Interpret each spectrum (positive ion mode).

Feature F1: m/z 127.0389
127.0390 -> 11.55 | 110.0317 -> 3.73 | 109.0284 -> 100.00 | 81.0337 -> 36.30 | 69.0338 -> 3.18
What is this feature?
Ion formula C6H7O3+; adduct and structure open. Elutes at 1.1 min.

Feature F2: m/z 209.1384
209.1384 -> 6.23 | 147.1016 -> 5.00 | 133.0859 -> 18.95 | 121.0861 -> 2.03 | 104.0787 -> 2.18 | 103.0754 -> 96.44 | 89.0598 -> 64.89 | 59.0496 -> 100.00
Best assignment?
Assigned ions: 103.0754 C5H11O2+, 59.0496 C3H7O+. Ion formula C9H21O5+; adduct and structure open. Likely class: Organooxygen compounds. Elutes at 1.2 min.

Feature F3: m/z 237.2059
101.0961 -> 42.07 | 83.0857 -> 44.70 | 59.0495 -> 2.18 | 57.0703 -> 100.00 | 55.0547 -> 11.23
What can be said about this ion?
Ion formula C12H29O4+; adduct and structure open. Likely class: Organooxygen compounds. Elutes at 1.0 min.

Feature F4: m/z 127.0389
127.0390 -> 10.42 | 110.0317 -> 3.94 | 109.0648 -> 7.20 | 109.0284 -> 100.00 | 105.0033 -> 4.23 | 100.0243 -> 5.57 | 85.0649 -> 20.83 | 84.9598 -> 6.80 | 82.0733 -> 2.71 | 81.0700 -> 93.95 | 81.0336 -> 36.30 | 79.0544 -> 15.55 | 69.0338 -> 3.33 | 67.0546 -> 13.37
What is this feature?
Main product ions: 109.0284 C6H5O2+, 81.0336 C5H5O+. Ion formula C6H7O3+; adduct and structure open. Elutes at 1.3 min.

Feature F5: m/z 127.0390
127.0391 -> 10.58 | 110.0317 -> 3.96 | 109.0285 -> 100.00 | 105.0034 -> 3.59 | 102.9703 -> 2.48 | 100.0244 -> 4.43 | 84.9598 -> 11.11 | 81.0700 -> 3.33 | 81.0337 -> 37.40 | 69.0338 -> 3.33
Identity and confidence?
Ion formula C6H7O3+; adduct and structure open. Elutes at 1.5 min.

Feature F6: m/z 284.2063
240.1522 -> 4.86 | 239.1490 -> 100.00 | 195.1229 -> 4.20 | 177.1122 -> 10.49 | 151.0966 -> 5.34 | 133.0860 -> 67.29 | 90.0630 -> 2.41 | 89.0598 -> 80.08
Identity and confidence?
Main product ions: 239.1490 C10H23O6+, 195.1229 C8H19O5+, 151.0966 C6H15O4+, 133.0860 C6H13O3+, 89.0598 C4H9O2+. C12H30NO6+; most likely C12H26O6 as [M+NH4]+. No structure assigned. Likely class: Organooxygen compounds. Elutes at 1.0 min.
Chance of each structure for C12H26O6 [M+NH4]+: 54% 3,6,9,12,15-Pentaoxaheptadecan-1-ol, CCOCCOCCOCCOCCOCCO; 46% not listed

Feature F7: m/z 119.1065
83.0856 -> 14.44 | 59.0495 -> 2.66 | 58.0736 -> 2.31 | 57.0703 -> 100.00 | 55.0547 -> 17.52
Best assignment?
Main product ions: 57.0703 C4H9+, 55.0547 C4H7+. C6H15O2+; most likely C6H14O2 as [M+H]+. No structure assigned. Likely class: Organooxygen compounds. Elutes at 1.0 min.
Chance of each structure for C6H14O2 [M+H]+: 12% 3,3-dimethylbutane-1,2-diol, CC(C)(C)C(O)CO; 9% 2-Methyl-2,4-pentanediol, CC(O)CC(C)(C)O; 79% not listed

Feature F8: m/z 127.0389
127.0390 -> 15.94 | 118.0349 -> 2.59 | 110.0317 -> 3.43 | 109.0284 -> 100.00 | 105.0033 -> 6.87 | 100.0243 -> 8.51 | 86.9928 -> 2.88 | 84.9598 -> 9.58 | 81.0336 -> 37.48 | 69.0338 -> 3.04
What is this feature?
Ion formula C6H7O3+; adduct and structure open. Elutes at 0.9 min.

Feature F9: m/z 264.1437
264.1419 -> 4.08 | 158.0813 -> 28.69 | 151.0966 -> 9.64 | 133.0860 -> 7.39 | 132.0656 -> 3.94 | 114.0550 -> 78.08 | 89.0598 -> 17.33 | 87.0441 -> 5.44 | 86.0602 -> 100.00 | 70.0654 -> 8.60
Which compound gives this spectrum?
Peaks explained: 158.0813 C7H12NO3+, 151.0966 C6H15O4+, 114.0550 C5H8NO2+, 89.0598 C4H9O2+, 86.0602 C4H8NO+, 70.0654 C4H8N+. Ion formula C11H22NO6+; adduct and structure open. Likely class: Carboxylic acids and derivatives. Elutes at 1.1 min.

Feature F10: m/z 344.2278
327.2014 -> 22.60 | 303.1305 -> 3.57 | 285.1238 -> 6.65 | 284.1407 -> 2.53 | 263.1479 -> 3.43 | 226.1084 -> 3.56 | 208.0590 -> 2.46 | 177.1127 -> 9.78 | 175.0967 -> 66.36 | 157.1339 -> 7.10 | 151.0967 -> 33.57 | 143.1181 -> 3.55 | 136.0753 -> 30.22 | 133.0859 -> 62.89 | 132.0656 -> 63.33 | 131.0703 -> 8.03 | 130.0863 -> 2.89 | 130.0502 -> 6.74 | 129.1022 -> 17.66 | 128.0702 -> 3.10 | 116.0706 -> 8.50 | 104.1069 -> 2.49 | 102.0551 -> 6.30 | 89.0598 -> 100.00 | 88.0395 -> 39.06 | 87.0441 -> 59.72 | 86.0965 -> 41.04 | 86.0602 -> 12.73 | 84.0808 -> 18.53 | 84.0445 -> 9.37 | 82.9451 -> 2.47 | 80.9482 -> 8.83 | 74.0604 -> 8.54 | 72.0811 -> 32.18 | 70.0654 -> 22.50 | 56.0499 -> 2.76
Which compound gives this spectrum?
Ion formula C14H34NO8+; adduct and structure open. Elutes at 1.0 min.

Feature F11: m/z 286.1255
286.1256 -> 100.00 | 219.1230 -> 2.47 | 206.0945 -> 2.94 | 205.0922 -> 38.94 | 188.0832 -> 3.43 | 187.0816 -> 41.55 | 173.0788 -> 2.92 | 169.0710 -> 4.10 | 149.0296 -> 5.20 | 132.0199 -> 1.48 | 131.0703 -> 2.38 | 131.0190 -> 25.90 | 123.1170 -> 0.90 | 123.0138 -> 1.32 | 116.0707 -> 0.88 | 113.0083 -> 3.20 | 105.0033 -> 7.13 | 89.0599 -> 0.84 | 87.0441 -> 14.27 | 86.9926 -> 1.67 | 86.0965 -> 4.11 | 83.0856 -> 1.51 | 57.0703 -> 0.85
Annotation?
C11H21NNaO6+; most likely C11H21NO6 as [M+Na]+. No structure assigned. Likely class: Carboxylic acids and derivatives. Another ion of the same compound would help confirm this. Elutes at 1.1 min.

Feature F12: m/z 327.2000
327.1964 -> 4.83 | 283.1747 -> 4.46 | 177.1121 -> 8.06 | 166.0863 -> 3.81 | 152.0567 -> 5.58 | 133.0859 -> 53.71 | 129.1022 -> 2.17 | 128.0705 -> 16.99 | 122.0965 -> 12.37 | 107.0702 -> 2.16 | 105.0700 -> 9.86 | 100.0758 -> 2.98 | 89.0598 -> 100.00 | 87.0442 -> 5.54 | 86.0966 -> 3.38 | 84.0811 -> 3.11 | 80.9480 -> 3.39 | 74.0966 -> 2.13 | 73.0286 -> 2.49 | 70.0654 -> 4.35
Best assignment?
Assigned ions: 283.1747 C12H27O7+, 177.1121 C8H17O4+, 133.0859 C6H13O3+, 105.0700 C8H9+, 89.0598 C4H9O2+, 87.0442 C4H7O2+. Best structure, with high confidence: heptaethylene glycol, OCCOCCOCCOCCOCCOCCOCCO (C14H30O8, [M+H]+). Likely class: Organooxygen compounds. Elutes at 0.7 min.
Chance of each structure for C14H30O8 [M+H]+: 95% heptaethylene glycol, OCCOCCOCCOCCOCCOCCOCCO; 5% not listed

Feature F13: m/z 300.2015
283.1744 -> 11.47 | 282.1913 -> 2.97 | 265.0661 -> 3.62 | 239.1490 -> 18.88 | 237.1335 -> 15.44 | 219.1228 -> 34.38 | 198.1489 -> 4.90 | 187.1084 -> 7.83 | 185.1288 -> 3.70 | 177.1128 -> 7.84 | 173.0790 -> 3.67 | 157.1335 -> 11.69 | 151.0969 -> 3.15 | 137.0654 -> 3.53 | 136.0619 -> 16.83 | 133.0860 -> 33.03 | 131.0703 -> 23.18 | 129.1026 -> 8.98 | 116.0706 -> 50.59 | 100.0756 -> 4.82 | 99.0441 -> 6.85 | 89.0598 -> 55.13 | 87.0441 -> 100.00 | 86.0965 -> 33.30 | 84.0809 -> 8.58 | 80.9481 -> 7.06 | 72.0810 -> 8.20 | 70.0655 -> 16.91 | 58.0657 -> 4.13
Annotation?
Ion formula C12H30NO7+; adduct and structure open. Likely class: Organooxygen compounds. Elutes at 0.9 min.

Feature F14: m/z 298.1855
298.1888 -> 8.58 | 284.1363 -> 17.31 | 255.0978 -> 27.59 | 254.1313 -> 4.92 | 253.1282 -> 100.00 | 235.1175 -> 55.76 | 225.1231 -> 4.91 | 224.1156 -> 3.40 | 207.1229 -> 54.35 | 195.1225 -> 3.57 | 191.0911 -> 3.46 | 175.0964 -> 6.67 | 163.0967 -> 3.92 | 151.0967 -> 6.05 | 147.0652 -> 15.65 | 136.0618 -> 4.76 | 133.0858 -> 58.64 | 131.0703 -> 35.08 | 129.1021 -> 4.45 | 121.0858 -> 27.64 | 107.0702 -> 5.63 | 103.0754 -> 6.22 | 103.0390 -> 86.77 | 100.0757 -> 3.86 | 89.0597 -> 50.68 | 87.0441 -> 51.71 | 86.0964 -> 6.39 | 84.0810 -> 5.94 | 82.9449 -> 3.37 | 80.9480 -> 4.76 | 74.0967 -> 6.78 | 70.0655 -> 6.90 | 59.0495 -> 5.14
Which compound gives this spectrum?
Assigned ions: 253.1282 C10H21O7+, 133.0858 C6H13O3+, 103.0390 C4H7O3+. C12H28NO7+; most likely C12H24O7 as [M+NH4]+. No structure assigned. Likely class: Carboxylic acids and derivatives. Elutes at 0.8 min.
Chance of each structure for C12H24O7 [M+NH4]+: 48% CCOC(=O)COCCOCCOCCOCCO; 52% not listed

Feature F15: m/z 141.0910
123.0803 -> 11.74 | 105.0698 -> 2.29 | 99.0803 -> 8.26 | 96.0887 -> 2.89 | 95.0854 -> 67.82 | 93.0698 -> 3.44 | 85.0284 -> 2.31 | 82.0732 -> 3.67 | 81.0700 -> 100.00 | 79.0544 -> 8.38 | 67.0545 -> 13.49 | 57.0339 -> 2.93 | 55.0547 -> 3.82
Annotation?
Fragment formulas: 95.0854 C7H11+, 81.0700 C6H9+, 67.0545 C5H7+. Ion formula C8H13O2+; adduct and structure open. Elutes at 1.8 min.

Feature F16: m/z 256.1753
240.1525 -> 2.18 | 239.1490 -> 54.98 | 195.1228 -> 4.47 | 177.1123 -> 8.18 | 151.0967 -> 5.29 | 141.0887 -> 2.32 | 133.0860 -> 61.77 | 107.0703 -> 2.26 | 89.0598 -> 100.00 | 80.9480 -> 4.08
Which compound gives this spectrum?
Assigned ions: 239.1490 C10H23O6+, 195.1228 C8H19O5+, 177.1123 C8H17O4+, 151.0967 C6H15O4+, 133.0860 C6H13O3+, 89.0598 C4H9O2+. Best structure, with high confidence: pentaethylene glycol, OCCOCCOCCOCCOCCO (C10H22O6, [M+NH4]+). Likely class: Organooxygen compounds. Elutes at 1.0 min.
Chance of each structure for C10H22O6 [M+NH4]+: 91% pentaethylene glycol, OCCOCCOCCOCCOCCO; 9% not listed

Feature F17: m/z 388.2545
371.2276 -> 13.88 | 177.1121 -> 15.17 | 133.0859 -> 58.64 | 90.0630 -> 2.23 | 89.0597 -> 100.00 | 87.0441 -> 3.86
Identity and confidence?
Main product ions: 371.2276 C16H35O9+, 177.1121 C8H17O4+, 133.0859 C6H13O3+, 89.0597 C4H9O2+. Best structure, with high confidence: Octaethylene glycol, OCCOCCOCCOCCOCCOCCOCCOCCO (C16H34O9, [M+NH4]+). Likely class: Organooxygen compounds. Elutes at 1.8 min.
Chance of each structure for C16H34O9 [M+NH4]+: 90% Octaethylene glycol, OCCOCCOCCOCCOCCOCCOCCOCCO; 10% not listed

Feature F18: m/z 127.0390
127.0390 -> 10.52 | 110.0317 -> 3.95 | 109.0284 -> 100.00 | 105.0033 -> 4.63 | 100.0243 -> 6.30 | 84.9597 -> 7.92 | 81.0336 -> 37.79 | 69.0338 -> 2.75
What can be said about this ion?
Ion formula C6H7O3+; adduct and structure open. Elutes at 0.8 min.

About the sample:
Source given for the study: environmental samples
Mass spectrometer: Q Exactive
Preparation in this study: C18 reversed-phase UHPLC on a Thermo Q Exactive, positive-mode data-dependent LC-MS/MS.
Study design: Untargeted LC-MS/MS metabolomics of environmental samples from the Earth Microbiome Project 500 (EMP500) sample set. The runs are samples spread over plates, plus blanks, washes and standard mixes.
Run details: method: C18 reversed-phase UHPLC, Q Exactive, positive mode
Project: EMP 500 Metabolomics
MassIVE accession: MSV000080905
